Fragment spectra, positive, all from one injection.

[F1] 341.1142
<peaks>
259.036 | 999 (C13H11N2S2+ loss of C6H10)
260.038 | 143
226.057 | 106 (C13H10N2S+•)
261.033 | 89
175.139 | 39
206.101 | 21
341.114 | 21 (C19H21N2S2+ precursor)
227.059 | 15
225.051 | 12
228.055 | 12
339.271 | 12
</peaks>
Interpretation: C19H21N2S2+; most likely C19H20N2S2 as [M+H]+. No structure assigned. It comes off at 8.2 min.

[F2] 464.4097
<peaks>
464.410 | 999 (C29H54NO3+ precursor)
436.415 | 695 (C28H54NO2+ loss of CO)
446.398 | 439 (C29H52NO2+ loss of H2O)
226.180 | 241 (C13H24NO2+)
254.177 | 233
437.421 | 191
418.399 | 141
447.405 | 139 (C29H53NO2+•)
292.299 | 111 (C20H38N+)
236.164 | 80 (C14H22NO2+)
293.307 | 52
412.176 | 49
419.406 | 32
218.155 | 29
462.372 | 29
167.995 | 28
311.296 | 24
428.401 | 24
</peaks>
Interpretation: The ion is C29H54NO3+. It comes off at 9.9 min.

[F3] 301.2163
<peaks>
185.133 | 999 (C14H17+)
173.132 | 718 (C13H17+)
199.149 | 463
213.165 | 319 (C16H21+ loss of C4H8O2)
255.210 | 287 (C19H27+ loss of CH2O2)
186.136 | 203
174.135 | 169
181.102 | 115
223.149 | 103 (C17H19+ loss of C3H10O2)
195.119 | 74
211.148 | 74 (C16H19+ loss of C4H10O2)
197.131 | 67
183.115 | 62
214.165 | 61
200.151 | 59
253.193 | 59
187.141 | 52
241.158 | 47 (C17H21O+ loss of C3H8O)
</peaks>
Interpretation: C20H29O2+; most likely C20H28O2 as [M+H]+. No structure assigned. It comes off at 7.2 min.
Ranked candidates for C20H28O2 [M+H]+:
dehydroabietic acid, CC(C)c1ccc2c(c1)CCC1C(C)(C(=O)O)CCCC21C, p=0.12
CC(C)c1ccc2c(c1)CC(O)C1C(C)(C=O)CCCC21C, p=0.04
CC(C)c1ccc2c(c1)CCC1C2(C)CCC(O)C1(C)C=O, p=0.04
not listed, p=0.80

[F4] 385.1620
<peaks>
247.097 | 999 (C14H15O4+)
339.156 | 719 (C19H24NaO4+ loss of CH2O2)
219.101 | 630 (C13H15O3+)
324.130 | 380
340.159 | 174
203.106 | 168 (C13H15O2+)
308.139 | 164 (C18H21NaO3+•)
188.080 | 158 (C10H13NaO2+•)
248.100 | 150
309.115 | 143
325.139 | 136
191.103 | 128
232.071 | 101 (C11H13NaO4+•)
306.127 | 93
295.129 | 85 (C17H20NaO3+ loss of C3H6O3)
229.087 | 80
192.111 | 78
293.114 | 68 (C17H18NaO3+ loss of C3H8O3)
</peaks>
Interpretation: The ion is C20H26NaO6+. It comes off at 5.0 min.

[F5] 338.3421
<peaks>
256.264 | 999 (C16H34NO+ loss of C6H10)
257.267 | 272
338.341 | 180 (C22H44NO+ precursor)
224.124 | 54
254.247 | 24
336.265 | 23
320.335 | 21
225.162 | 18
257.101 | 15
281.225 | 15
256.227 | 13
</peaks>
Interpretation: C22H44NO+; most likely C22H43NO as [M+H]+. No structure assigned. It comes off at 9.9 min.
Ranked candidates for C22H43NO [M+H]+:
N-cyclohexylhexadecanamide, CCCCCCCCCCCCCCCC(=O)NC1CCCCC1, p=0.34
not listed, p=0.66

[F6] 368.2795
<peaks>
255.211 | 999 (C19H27+)
301.215 | 318 (C20H29O2+ loss of CH9NO2)
256.214 | 202
199.149 | 192
209.118 | 181
273.220 | 119 (C19H29O+ loss of C2H9NO3)
257.224 | 84
245.154 | 66
217.123 | 62
302.218 | 61
213.162 | 47
333.242 | 44 (C21H33O3+ loss of H2O + NH3)
185.133 | 37
200.152 | 32
287.237 | 30
366.217 | 28
173.135 | 27
223.133 | 24
</peaks>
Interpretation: C21H38NO4+; most likely C21H34O4 as [M+NH4]+. No structure assigned. It comes off at 6.8 min.

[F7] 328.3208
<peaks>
310.309 | 999 (C20H40NO+ loss of H2O)
311.295 | 666 (C20H39O2+ loss of NH3)
251.143 | 475
270.282 | 281
312.307 | 108
299.181 | 107
252.142 | 100
203.121 | 86
243.120 | 78
188.046 | 75
249.157 | 67
270.141 | 67
189.129 | 63
309.157 | 62
175.151 | 61
316.128 | 60
309.749 | 59
311.184 | 58
</peaks>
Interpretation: The ion is C20H42NO2+. It comes off at 8.2 min.

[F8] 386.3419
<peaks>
386.341 | 999 (C26H44NO+ precursor)
304.264 | 333 (C20H34NO+ loss of C6H10)
305.267 | 50
259.240 | 14
384.332 | 12
189.163 | 10
306.269 | 7
326.342 | 6
</peaks>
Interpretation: C26H44NO+; most likely C26H43NO as [M+H]+. No structure assigned. It comes off at 9.1 min.
Ranked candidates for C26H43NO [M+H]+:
CC1CCC2C(CCC3C2CCC2(C)C(C(=O)NC4CCCCC4)CCC32)C1, p=0.05
CCC1(C)CC=C2C(CCC3C(C)(C(=O)NC4CCCCC4)CCCC23C)C1 (in silico), p=0.05
C=C1CCC2C(CC)(CCC3C(C)(C(=O)NC4CCCCC4)CCCC23C)C1, p=0.03
not listed, p=0.87

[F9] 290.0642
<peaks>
254.044 | 999 (C14H8NO4+ loss of 2 H2O)
198.053 | 203
255.050 | 129
226.047 | 112 (C10H10O6+•)
272.054 | 86 (C14H10NO5+ loss of H2O)
243.053 | 55
199.061 | 51
170.059 | 43
228.069 | 36
202.048 | 36
200.062 | 33
227.055 | 31
242.043 | 28
189.037 | 26
208.033 | 26
216.065 | 26
245.071 | 23
182.012 | 19
</peaks>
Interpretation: C14H12NO6+; most likely C14H11NO6 as [M+H]+. No structure assigned. Likely class: Benzene and substituted derivatives. It comes off at 3.1 min.
Ranked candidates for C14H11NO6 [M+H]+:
5-(3-carboxy-4-hydroxyanilino)-2-hydroxybenzoic acid, O=C(O)c1cc(Nc2ccc(O)c(C(=O)O)c2)ccc1O, p=0.18
not listed, p=0.82

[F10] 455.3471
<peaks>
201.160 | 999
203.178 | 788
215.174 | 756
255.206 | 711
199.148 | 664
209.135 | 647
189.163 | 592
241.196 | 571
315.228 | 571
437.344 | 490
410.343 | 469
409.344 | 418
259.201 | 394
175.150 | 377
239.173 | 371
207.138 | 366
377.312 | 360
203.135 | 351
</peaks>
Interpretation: Unassigned. It comes off at 6.4 min.

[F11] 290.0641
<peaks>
254.045 | 999 (C14H8NO4+ loss of 2 H2O)
272.052 | 206
255.050 | 156
198.055 | 152 (C12H8NO2+ loss of C2H4O4)
243.053 | 140 (C13H9NO4+•)
170.060 | 121 (C11H8NO+)
226.048 | 111 (C10H10O6+•)
216.063 | 99
228.061 | 81
273.061 | 77
260.103 | 73
185.061 | 69 (C12H9O2+)
199.067 | 66
217.079 | 61
213.070 | 59
210.047 | 56
214.043 | 56
230.048 | 51
</peaks>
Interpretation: The ion is C14H12NO6+. Another ion of the same compound would help confirm this. It comes off at 3.0 min.

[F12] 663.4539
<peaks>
495.265 | 999 (C30H40O4P+)
551.327 | 769 (C34H48O4P+)
496.266 | 369
552.332 | 211
439.203 | 196 (C26H32O4P+)
607.390 | 194 (C38H56O4P+ loss of C4H8)
608.400 | 98
553.340 | 80
440.204 | 61
383.143 | 44
363.170 | 31
206.045 | 27
554.345 | 22
372.258 | 22
235.127 | 21
361.158 | 19
497.269 | 18
362.361 | 17
</peaks>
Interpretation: Neutral formula C42H63O4P ([M+H]+); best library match Tris(2,4-di-tert-butylphenyl)phosphate, SMILES CC(C)(C)c1ccc(OP(=O)(Oc2ccc(C(C)(C)C)cc2C(C)(C)C)Oc2ccc(C(C)(C)C)cc2C(C)(C)C)c(C(C)(C)C)c1. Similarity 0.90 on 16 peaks. It comes off at 11.3 min.

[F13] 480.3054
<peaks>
339.288 | 999 (C21H39O3+)
340.292 | 247
308.294 | 213 (C20H38NO+)
419.238 | 89
309.289 | 66
265.253 | 46 (C18H33O+)
247.243 | 42
297.220 | 37
248.250 | 35
293.189 | 34
321.167 | 34
341.300 | 32
201.065 | 31
464.237 | 30
181.103 | 30
199.149 | 29
477.262 | 28
360.119 | 28
</peaks>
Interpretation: [M+H]+ of LPE 18:1, C23H46NO7P (rule-based lipid annotation). It comes off at 6.7 min.

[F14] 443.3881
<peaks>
191.180 | 999 (C14H23+)
203.180 | 505 (C15H23+)
217.196 | 354 (C16H25+)
205.193 | 285
219.176 | 279
189.164 | 254 (C14H21+)
201.163 | 222 (C15H21+)
215.182 | 218
315.227 | 192
177.161 | 185
204.183 | 159
228.235 | 134
425.385 | 134
220.175 | 118
409.346 | 117 (C29H45O+ loss of CH6O)
285.253 | 115
427.358 | 108 (C29H47O2+ loss of CH4)
441.381 | 98
</peaks>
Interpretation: The ion is C30H51O2+. It comes off at 8.5 min.
Ranked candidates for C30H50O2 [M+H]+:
Betulin, C=C(C)C1CCC2(CO)CCC3(C)C(CCC4C5(C)CCC(O)C(C)(C)C5CCC43C)C12, p=0.06
Uvaol, CC1CCC2(CO)CCC3(C)C(=CCC4C5(C)CCC(O)C(C)(C)C5CCC43C)C2C1C, p=0.06
not listed, p=0.88

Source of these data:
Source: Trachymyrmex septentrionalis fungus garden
Instrument: maXis
Method: C18 reversed phase, ESI, maXis Q-TOF
Extract: dichloromethane/methanol
Material: fungus garden
Study: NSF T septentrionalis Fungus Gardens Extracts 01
